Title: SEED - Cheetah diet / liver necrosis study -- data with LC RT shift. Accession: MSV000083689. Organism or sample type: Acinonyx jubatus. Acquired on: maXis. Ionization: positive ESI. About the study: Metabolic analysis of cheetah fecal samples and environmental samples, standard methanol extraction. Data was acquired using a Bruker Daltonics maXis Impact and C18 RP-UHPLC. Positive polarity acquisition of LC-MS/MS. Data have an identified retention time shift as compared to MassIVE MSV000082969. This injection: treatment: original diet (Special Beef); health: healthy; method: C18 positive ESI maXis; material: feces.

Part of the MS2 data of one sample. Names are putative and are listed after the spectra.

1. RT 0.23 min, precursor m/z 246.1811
84.0811: 23.9 [C5H10N+] / 84.9602: 36.5 / 100.0380: 8.4 / 100.0762: 47.1 [C5H10NO+] / 101.0231: 5.3 [C4H5O3+] / 112.0397: 6.3 [C5H6NO2+] / 112.1119: 19.3 [C7H14N+] / 117.1023: 100.0 [C5H13N2O+] / 128.0697: 6.8 [C6H10NO2+] / 140.0708: 6.7 / 154.0860: 30.5 [C8H12NO2+ loss of C3H12N2O] / 158.0296: 5.3 / 158.0814: 11.4 [C7H12NO3+ loss of C4H12N2] / 170.0295: 8.5 / 172.0968: 25.8 [C8H14NO3+ loss of C3H10N2] / 229.1545: 37.0 [C11H21N2O3+ loss of NH3] / 244.2053: 6.5 / 246.1807: 43.3 [C11H24N3O3+ (precursor)]
2. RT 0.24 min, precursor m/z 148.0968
58.0669: 3.1 / 60.0826: 3.2 / 68.9828: 3.2 / 84.0447: 15.6 [C4H6NO+ loss of C2H8O2] / 84.0807: 16.9 [C5H10N+ loss of CH2O2 + H2O] / 84.9599: 4.2 / 86.9936: 3.0 / 87.0444: 100.0 [C4H7O2+ loss of C2H7NO] / 88.0461: 9.6 / 100.0760: 2.3 / 103.0615: 2.2 / 110.0717: 4.1 / 118.0862: 7.0 [C5H12NO2+ loss of CH2O] / 146.1175: 43.2 / 148.0962: 8.9 [C6H14NO3+ (precursor)]
3. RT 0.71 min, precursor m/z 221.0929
84.9592: 6.0 / 98.9797: 4.8 / 118.9472: 5.7 / 128.9383: 5.8 / 130.0650: 100.0 [C9H8N+ loss of C2H5NO3] / 131.0679: 10.6 / 132.0442: 46.3 [C8H6NO+ loss of C3H7NO2] / 133.0437: 5.9 / 136.9508: 7.0 / 148.0756: 8.1 [C9H10NO+ loss of C2H3NO2] / 157.0755: 53.6 [C10H9N2+ loss of CH2O2 + H2O] / 158.0601: 52.1 [C10H8NO+ loss of CH5NO2] / 159.0620: 5.7 / 175.0851: 9.3 / 203.0845: 6.0 / 219.0245: 4.8
4. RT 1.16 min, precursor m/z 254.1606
70.0664: 5.7 / 84.9596: 5.2 / 98.0588: 10.7 / 108.0462: 6.1 / 120.0821: 8.3 / 125.0680: 13.9 / 137.0454: 32.8 [C5H5N4O+] / 154.0743: 6.0 / 167.1179: 29.5 [C9H15N2O+ loss of C2H5N3O] / 175.0559: 5.0 / 194.1301: 7.5 / 195.1129: 100.0 [C10H15N2O2+ loss of CH5N3] / 196.1162: 8.1
5. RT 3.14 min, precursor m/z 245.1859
69.0699: 17.0 [C5H9+] / 84.0819: 7.3 / 86.0967: 100.0 [C5H12N+] / 86.9929: 4.5 / 88.0230: 11.8 / 95.0584: 5.4 / 103.0556: 4.3 / 107.0497: 6.1 [C7H7O+] / 108.0825: 4.4 / 109.0665: 5.3 / 110.0693: 11.9 / 120.0804: 18.0 [C8H10N+] / 130.0867: 6.2 [C6H12NO2+] / 147.1133: 4.0 [C6H15N2O2+ loss of C6H10O] / 158.0951: 4.0 / 162.1107: 3.9 / 201.1051: 4.4 / 202.1248: 5.3
6. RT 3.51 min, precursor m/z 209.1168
79.0537: 45.7 [C6H7+] / 91.0544: 63.5 [C7H7+] / 93.0699: 45.6 [C7H9+] / 95.0490: 15.3 [C6H7O+] / 97.0633: 11.4 / 105.0707: 51.6 [C8H9+] / 107.0488: 32.2 [C7H7O+] / 107.0850: 89.4 [C8H11+] / 117.0680: 24.3 / 119.0864: 14.9 [C9H11+ loss of C3H6O3] / 121.0641: 37.1 [C8H9O+ loss of C4H8O2] / 121.1021: 26.3 [C9H13+ loss of C3H4O3] / 129.0701: 20.3 [C10H9+ loss of C2H8O3] / 130.0785: 15.8 [C10H10+•] / 131.0859: 100.0 [C10H11+ loss of C2H6O3] / 145.1011: 30.0 [C11H13+ loss of CH2O2 + H2O] / 149.0956: 68.1 [C10H13O+ loss of C2H4O2] / 163.1120: 22.9 [C11H15O+ loss of CH2O2]
7. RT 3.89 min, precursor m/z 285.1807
70.0283: 5.3 [C3H4NO+] / 81.0706: 7.0 [C6H9+] / 82.0642: 4.9 [C5H8N+] / 84.0448: 2.7 / 86.0958: 8.5 [C5H12N+] / 98.0959: 24.2 [C6H12N+] / 108.0812: 18.9 [C7H10N+] / 112.1119: 6.9 [C7H14N+] / 126.0910: 100.0 [C7H12NO+] / 127.0942: 6.4 / 140.1068: 9.8 [C8H14NO+] / 151.0553: 2.7 / 158.1171: 7.1 [C8H16NO2+] / 186.1104: 3.4 / 239.1737: 6.0 / 241.1502: 2.8 / 257.1861: 4.2 [C13H25N2O3+ loss of CO] / 285.1816: 3.9 [C14H25N2O4+ (precursor)]
8. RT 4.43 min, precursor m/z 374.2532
85.0288: 100.0 [C4H5O2+] / 95.0849: 7.4 [C7H11+] / 97.0641: 7.1 [C6H9O+] / 107.0851: 8.3 [C8H11+] / 144.1017: 20.1 [C7H14NO2+] / 149.1324: 52.0 [C11H17+] / 150.1345: 7.5 / 159.1182: 7.1 / 167.1421: 40.9 [C11H19O+] / 177.1309: 7.8 / 195.1375: 8.5 [C12H19O2+] / 213.1472: 44.9 / 231.1582: 35.8 [C12H23O4+] / 232.1624: 7.3 / 269.1722: 33.9 / 297.1684: 15.6 [C16H25O5+ loss of C3H11NO] / 315.1788: 7.0 / 374.2536: 78.8 [C19H36NO6+ (precursor)]
9. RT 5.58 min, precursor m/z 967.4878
357.2788: 10.4 [C24H37O2+] / 358.2820: 6.1 / 392.3158: 2.1 / 397.2716: 100.0 [C24H38NaO3+] / 398.2751: 27.4 / 399.2793: 3.6 / 415.2812: 2.4
10. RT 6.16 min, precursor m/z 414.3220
67.0541: 8.1 [C5H7+] / 81.0703: 8.8 [C6H9+] / 85.0274: 7.3 [C4H5O2+] / 95.0855: 34.6 [C7H11+] / 109.1014: 27.1 [C8H13+] / 111.1159: 8.3 [C8H15+] / 119.0843: 16.2 / 123.1176: 25.3 [C9H15+] / 137.1318: 16.3 [C10H17+] / 144.0987: 11.9 / 145.1019: 12.5 [C11H13+] / 149.1312: 6.6 / 159.1186: 6.6 / 193.1955: 19.3 [C14H25+] / 199.1486: 7.9 [C15H19+] / 211.2061: 27.3 [C14H27O+] / 355.2581: 7.1 / 414.3215: 100.0 [C23H44NO5+ (precursor)]

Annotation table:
1 (246.1811): Ion formula C11H24N3O3+; adduct and structure open. Estimated probability 0.94.
Ranked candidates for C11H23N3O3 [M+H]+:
  0.15 N8-succinylspermidine, NCCCNCCCCNC(=O)CCC(=O)O
  0.85 other
2 (148.0968): Ion formula C6H14NO3+; adduct and structure open.
3 (221.0929): Likely formula C11H12N2O3 ([M+H]+, ion C11H13N2O3+). Estimated probability 0.97.
Ranked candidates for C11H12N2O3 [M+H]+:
  0.39 Oxindolylalanine, NC(CC1C(=O)Nc2ccccc21)C(=O)O
  0.05 2-amino-3-(3-hydroxyindol-3-yl)propanoic acid, NC(CC1(O)C=Nc2ccccc21)C(=O)O
  0.04 2-(3-amino-2-oxo-3,4-dihydro-1H-quinolin-4-yl)acetic acid, NC1C(=O)Nc2ccccc2C1CC(=O)O
  0.03 NC1CC2(O)C(O)c3ccccc3N2C1=O (in silico)
  0.49 other
4 (254.1606): Likely formula C11H19N5O2 ([M+H]+, ion C11H20N5O2+). Likely class: Carboxylic acids and derivatives. Estimated probability 0.96.
Ranked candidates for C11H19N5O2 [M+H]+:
  0.31 Verpacamide A, NC(N)=NCCCC1NC(=O)C2CCCN2C1=O
  0.69 other
5 (245.1859): Likely formula C12H24N2O3 ([M+H]+, ion C12H25N2O3+). Likely class: Carboxylic acids and derivatives. Estimated probability 0.95.
Ranked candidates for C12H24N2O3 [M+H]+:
  0.07 Leucylleucine, CC(C)CC(N)C(=O)NC(CC(C)C)C(=O)O
  0.05 H-Leu-Ile-OH, CCC(C)C(NC(=O)C(N)CC(C)C)C(=O)O
  0.88 other
6 (209.1168): Ion formula C12H17O3+; adduct and structure open.
7 (285.1807): Likely formula C14H24N2O4 ([M+H]+, ion C14H25N2O4+). Likely class: Carboxylic acids and derivatives. Estimated probability 0.80.
8 (374.2532): Lipid: CAR 12:1;O2 (C19H35NO6, [M+H]+).
9 (967.4878): Ion formula C48H80NaO14S2+; adduct and structure open.
Ranked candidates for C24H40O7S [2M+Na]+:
  0.30 CC(CCC(=O)O)C1CCC2C3CCC4CC(OS(=O)(=O)O)CCC4(C)C3CC(O)C12C
  0.05 Ursodeoxycholic acid 3-sulfate, CC(CCC(=O)O)C1CCC2C3C(O)CC4CC(OS(=O)(=O)O)CCC4(C)C3CCC12C
  0.65 other
10 (414.3220): Ion formula C23H44NO5+; adduct and structure open.
